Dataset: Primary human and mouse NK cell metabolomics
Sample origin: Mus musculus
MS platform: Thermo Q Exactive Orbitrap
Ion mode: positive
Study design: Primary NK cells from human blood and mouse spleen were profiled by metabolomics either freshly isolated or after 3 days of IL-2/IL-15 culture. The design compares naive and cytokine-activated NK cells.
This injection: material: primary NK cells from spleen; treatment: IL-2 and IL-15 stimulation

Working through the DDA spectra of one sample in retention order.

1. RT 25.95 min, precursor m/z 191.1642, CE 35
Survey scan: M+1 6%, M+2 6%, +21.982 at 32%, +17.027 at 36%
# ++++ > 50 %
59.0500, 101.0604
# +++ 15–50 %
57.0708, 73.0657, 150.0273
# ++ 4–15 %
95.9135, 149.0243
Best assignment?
Ion C10H23O3+, likely [M+H]+ of C10H22O3; structure open. Class: Organooxygen compounds. Estimated probability 0.94.
Assigned peaks: 57.0708 C4H9+ loss of C6H14O3 | 59.0500 C3H7O+ loss of C7H16O2 | 73.0657 C4H9O+ loss of C6H14O2 | 101.0604 C5H9O2+ loss of C5H14O
Ranked candidates for C10H22O3 [M+H]+: 1-(1-butoxypropan-2-yloxy)propan-2-ol, CCCCOCC(C)OCC(C)O (17%) | 3-(3-butoxypropoxy)propan-1-ol, CCCCOCCCOCCCO (in silico) (3%) | something else (80%)

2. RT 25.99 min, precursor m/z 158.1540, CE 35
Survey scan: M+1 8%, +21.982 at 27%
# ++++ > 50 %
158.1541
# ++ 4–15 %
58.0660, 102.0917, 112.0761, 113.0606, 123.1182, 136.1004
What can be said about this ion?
Ion formula C9H20NO+; adduct and structure open. Estimated probability 0.97.
Assigned peaks: 58.0660 C3H8N+ loss of C6H12O | 102.0917 C5H12NO+ loss of C4H8 | 123.1182 C9H15+ loss of H2O + NH3 | 158.1541 C9H20NO+ precursor
Ranked candidates for C9H19NO [M+H]+: 2,2,6,6-Tetramethyl-4-piperidinol, CC1(C)CC(O)CC(C)(C)N1 (11%) | 4-(tert-butylamino)pentan-2-one, CC(=O)CC(C)NC(C)(C)C (5%) | something else (84%)

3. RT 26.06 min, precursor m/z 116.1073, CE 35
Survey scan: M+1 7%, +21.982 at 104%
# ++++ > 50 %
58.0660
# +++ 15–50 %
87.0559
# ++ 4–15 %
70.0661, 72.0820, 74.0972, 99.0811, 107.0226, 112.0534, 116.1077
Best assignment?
Ion formula C6H14NO+; adduct and structure open. Estimated probability 1.00.
Assigned peaks: 58.0660 C3H8N+ loss of C3H6O | 70.0661 C4H8N+ loss of C2H6O | 72.0820 C4H10N+ loss of C2H4O | 74.0972 C4H12N+ loss of C2H2O | 99.0811 C6H11O+ loss of NH3 | 116.1077 C6H14NO+ precursor

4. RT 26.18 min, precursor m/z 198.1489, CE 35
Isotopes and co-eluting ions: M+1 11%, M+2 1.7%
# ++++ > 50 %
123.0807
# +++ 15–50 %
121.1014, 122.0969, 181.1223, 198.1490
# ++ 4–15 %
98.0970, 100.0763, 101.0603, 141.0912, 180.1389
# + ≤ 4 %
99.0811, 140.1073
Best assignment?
Ion formula C11H20NO2+; adduct and structure open. Estimated probability 1.00.
Assigned peaks: 98.0970 C6H12N+ loss of C5H8O2 | 100.0763 C5H10NO+ loss of C6H10O | 101.0603 C5H9O2+ loss of C6H11N | 121.1014 C9H13+ loss of C2H7NO2 | 122.0969 C8H12N+ loss of C3H8O2 | 123.0807 C8H11O+ loss of C3H9NO | 141.0912 C8H13O2+ loss of C3H7N | 180.1389 C11H18NO+ loss of H2O | 181.1223 C11H17O2+ loss of NH3 | 198.1490 C11H20NO2+ precursor

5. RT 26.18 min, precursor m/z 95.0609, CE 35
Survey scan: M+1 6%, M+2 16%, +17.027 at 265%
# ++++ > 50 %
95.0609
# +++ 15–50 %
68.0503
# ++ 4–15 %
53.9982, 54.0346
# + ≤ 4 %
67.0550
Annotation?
Ion formula C5H7N2+; adduct and structure open. Estimated probability 1.00.
Assigned peaks: 54.0346 C3H4N+ loss of C2H3N | 68.0503 C4H6N+ loss of HCN | 95.0609 C5H7N2+ precursor

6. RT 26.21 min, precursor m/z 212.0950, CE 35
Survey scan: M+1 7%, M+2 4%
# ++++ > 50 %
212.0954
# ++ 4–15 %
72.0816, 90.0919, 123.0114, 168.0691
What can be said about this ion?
Ion formula C7H18NO4S+; adduct and structure open. Class: Organic sulfonic acids and derivatives. Estimated probability 1.00.
Assigned peaks: 72.0816 C4H10N+ loss of C3H8O4S | 90.0919 C4H12NO+ loss of C3H6O3S | 123.0114 C3H7O3S+ loss of C4H11NO | 168.0691 C5H14NO3S+ loss of C2H4O | 212.0954 C7H18NO4S+ precursor
Ranked candidates for C7H17NO4S [M+H]+: C[N+](C)(CCO)CCCS(=O)(=O)[O-] (30%) | something else (70%)

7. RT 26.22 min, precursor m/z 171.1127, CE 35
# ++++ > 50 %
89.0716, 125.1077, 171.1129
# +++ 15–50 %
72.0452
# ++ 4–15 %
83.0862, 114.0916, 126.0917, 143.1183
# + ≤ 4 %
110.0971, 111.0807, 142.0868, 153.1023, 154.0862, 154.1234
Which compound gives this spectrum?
Ion formula C8H15N2O2+; adduct and structure open. Estimated probability 0.99.
Assigned peaks: 72.0452 C3H6NO+ loss of C5H9NO | 83.0862 C6H11+ loss of C2H4N2O2 | 89.0716 C3H9N2O+ loss of C5H6O | 114.0916 C6H12NO+ loss of C2H3NO | 125.1077 C7H13N2+ loss of CH2O2 | 126.0917 C7H12NO+ loss of CH3NO | 143.1183 C7H15N2O+ loss of CO | 171.1129 C8H15N2O2+ precursor

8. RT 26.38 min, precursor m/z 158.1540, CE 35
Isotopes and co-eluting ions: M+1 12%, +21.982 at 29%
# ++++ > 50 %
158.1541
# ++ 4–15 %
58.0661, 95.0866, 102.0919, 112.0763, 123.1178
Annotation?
Ion formula C9H20NO+; adduct and structure open. Estimated probability 0.98.
Assigned peaks: 58.0661 C3H8N+ loss of C6H12O | 95.0866 C7H11+ loss of C2H9NO | 102.0919 C5H12NO+ loss of C4H8 | 123.1178 C9H15+ loss of H2O + NH3 | 158.1541 C9H20NO+ precursor
Ranked candidates for C9H19NO [M+H]+: 2,2,6,6-Tetramethyl-4-piperidinol, CC1(C)CC(O)CC(C)(C)N1 (13%) | something else (87%)

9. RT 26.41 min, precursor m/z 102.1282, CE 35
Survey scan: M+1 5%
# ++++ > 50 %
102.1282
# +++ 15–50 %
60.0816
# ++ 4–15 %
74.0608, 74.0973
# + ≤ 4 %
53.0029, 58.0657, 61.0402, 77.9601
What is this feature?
Ion formula C6H16N+; adduct and structure open. Estimated probability 1.00.
Assigned peaks: 58.0657 C3H8N+ loss of C3H8 | 60.0816 C3H10N+ loss of C3H6 | 74.0973 C4H12N+ loss of C2H4 | 102.1282 C6H16N+ precursor

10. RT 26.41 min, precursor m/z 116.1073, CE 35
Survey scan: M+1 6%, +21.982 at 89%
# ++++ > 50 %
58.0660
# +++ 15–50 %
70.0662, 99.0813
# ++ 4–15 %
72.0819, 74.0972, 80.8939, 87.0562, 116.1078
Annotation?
Ion formula C6H14NO+; adduct and structure open. Estimated probability 1.00.
Assigned peaks: 58.0660 C3H8N+ loss of C3H6O | 70.0662 C4H8N+ loss of C2H6O | 72.0819 C4H10N+ loss of C2H4O | 74.0972 C4H12N+ loss of C2H2O | 99.0813 C6H11O+ loss of NH3 | 116.1078 C6H14NO+ precursor

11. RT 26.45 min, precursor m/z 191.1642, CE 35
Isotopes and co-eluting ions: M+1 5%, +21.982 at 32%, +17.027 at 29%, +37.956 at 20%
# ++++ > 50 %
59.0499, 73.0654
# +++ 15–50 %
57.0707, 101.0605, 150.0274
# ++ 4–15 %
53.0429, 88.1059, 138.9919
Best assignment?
Ion C10H23O3+, likely [M+H]+ of C10H22O3; structure open. Class: Organooxygen compounds. Estimated probability 0.92.
Assigned peaks: 57.0707 C4H9+ loss of C6H14O3 | 59.0499 C3H7O+ loss of C7H16O2 | 73.0654 C4H9O+ loss of C6H14O2 | 101.0605 C5H9O2+ loss of C5H14O
Ranked candidates for C10H22O3 [M+H]+: 1-(1-butoxypropan-2-yloxy)propan-2-ol, CCCCOCC(C)OCC(C)O (17%) | 3-(3-butoxypropoxy)propan-1-ol, CCCCOCCCOCCCO (in silico) (3%) | something else (80%)

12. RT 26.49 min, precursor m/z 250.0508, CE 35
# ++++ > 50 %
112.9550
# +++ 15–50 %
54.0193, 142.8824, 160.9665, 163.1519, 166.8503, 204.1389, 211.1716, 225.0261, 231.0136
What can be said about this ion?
Not annotated.

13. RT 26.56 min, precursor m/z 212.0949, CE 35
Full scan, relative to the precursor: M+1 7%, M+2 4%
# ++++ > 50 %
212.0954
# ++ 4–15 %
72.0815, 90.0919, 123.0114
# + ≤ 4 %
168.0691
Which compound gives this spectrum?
Ion formula C7H18NO4S+; adduct and structure open. Estimated probability 1.00.
Assigned peaks: 72.0815 C4H10N+ loss of C3H8O4S | 90.0919 C4H12NO+ loss of C3H6O3S | 123.0114 C3H7O3S+ loss of C4H11NO | 168.0691 C5H14NO3S+ loss of C2H4O | 212.0954 C7H18NO4S+ precursor
Ranked candidates for C7H17NO4S [M+H]+: C[N+](C)(CCO)CCCS(=O)(=O)[O-] (30%) | something else (70%)

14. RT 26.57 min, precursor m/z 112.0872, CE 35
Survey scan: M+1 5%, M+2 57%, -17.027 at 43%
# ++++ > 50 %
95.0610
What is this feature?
[M+H]+ of C5H9N3: Histamine, NCCc1c[nH]cn1, or an isomer much like it. Class: Organonitrogen compounds. Estimated probability 0.93.
Assigned peaks: 95.0610 C5H7N2+ loss of NH3
Ranked candidates for C5H9N3 [M+H]+: Histamine, NCCc1c[nH]cn1 (48%) | something else (52%)

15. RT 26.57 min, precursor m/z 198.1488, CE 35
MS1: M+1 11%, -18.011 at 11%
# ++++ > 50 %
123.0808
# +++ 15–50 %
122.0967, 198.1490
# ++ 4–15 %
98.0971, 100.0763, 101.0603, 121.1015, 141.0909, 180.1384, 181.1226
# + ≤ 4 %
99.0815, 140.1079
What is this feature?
Ion formula C11H20NO2+; adduct and structure open. Estimated probability 1.00.
Assigned peaks: 98.0971 C6H12N+ loss of C5H8O2 | 100.0763 C5H10NO+ loss of C6H10O | 101.0603 C5H9O2+ loss of C6H11N | 121.1015 C9H13+ loss of C2H7NO2 | 122.0967 C8H12N+ loss of C3H8O2 | 123.0808 C8H11O+ loss of C3H9NO | 141.0909 C8H13O2+ loss of C3H7N | 180.1384 C11H18NO+ loss of H2O | 181.1226 C11H17O2+ loss of NH3 | 198.1490 C11H20NO2+ precursor

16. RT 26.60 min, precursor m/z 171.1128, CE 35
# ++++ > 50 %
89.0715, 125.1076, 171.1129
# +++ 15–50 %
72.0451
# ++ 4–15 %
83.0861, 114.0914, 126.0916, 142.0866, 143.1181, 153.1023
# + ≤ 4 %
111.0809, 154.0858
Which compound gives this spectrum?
Ion formula C8H15N2O2+; adduct and structure open. Estimated probability 0.99.
Assigned peaks: 72.0451 C3H6NO+ loss of C5H9NO | 83.0861 C6H11+ loss of C2H4N2O2 | 89.0715 C3H9N2O+ loss of C5H6O | 114.0914 C6H12NO+ loss of C2H3NO | 125.1076 C7H13N2+ loss of CH2O2 | 126.0916 C7H12NO+ loss of CH3NO | 142.0866 C7H12NO2+ loss of CH3N | 143.1181 C7H15N2O+ loss of CO | 153.1023 C8H13N2O+ loss of H2O | 171.1129 C8H15N2O2+ precursor

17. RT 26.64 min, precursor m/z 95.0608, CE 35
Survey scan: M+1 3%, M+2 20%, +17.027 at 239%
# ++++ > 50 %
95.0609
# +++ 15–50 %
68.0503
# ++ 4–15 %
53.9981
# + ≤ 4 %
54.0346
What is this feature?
Ion C5H7N2+, likely [M+H]+ of C5H6N2; structure open. Estimated probability 0.90.
Assigned peaks: 54.0346 C3H4N+ loss of C2H3N | 68.0503 C4H6N+ loss of HCN | 95.0609 C5H7N2+ precursor
Ranked candidates for C5H6N2 [M+H]+: 2-methylpyrazine, Cc1cnccn1 (31%) | something else (69%)

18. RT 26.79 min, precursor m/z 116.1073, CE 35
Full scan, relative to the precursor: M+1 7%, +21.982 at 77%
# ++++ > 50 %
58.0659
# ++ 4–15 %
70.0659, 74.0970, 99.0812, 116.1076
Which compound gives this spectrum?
Ion formula C6H14NO+; adduct and structure open. Estimated probability 1.00.
Assigned peaks: 58.0659 C3H8N+ loss of C3H6O | 70.0659 C4H8N+ loss of C2H6O | 74.0970 C4H12N+ loss of C2H2O | 99.0812 C6H11O+ loss of NH3 | 116.1076 C6H14NO+ precursor

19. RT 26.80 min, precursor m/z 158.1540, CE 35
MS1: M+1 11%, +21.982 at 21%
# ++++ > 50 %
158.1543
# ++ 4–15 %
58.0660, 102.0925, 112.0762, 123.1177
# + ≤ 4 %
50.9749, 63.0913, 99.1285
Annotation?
Ion formula C9H20NO+; adduct and structure open. Estimated probability 0.97.
Assigned peaks: 58.0660 C3H8N+ loss of C6H12O | 102.0925 C5H12NO+ loss of C4H8 | 123.1177 C9H15+ loss of H2O + NH3 | 158.1543 C9H20NO+ precursor
Ranked candidates for C9H19NO [M+H]+: 2,2,6,6-Tetramethyl-4-piperidinol, CC1(C)CC(O)CC(C)(C)N1 (11%) | 4-(tert-butylamino)pentan-2-one, CC(=O)CC(C)NC(C)(C)C (5%) | something else (84%)

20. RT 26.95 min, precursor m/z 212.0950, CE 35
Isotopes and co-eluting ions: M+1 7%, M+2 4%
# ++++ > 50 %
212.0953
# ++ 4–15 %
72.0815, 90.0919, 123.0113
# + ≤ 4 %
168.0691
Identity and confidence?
Ion formula C7H18NO4S+; adduct and structure open. Class: Organic sulfonic acids and derivatives. Estimated probability 1.00.
Assigned peaks: 72.0815 C4H10N+ loss of C3H8O4S | 90.0919 C4H12NO+ loss of C3H6O3S | 123.0113 C3H7O3S+ loss of C4H11NO | 168.0691 C5H14NO3S+ loss of C2H4O | 212.0953 C7H18NO4S+ precursor
Ranked candidates for C7H17NO4S [M+H]+: C[N+](C)(CCO)CCCS(=O)(=O)[O-] (30%) | something else (70%)
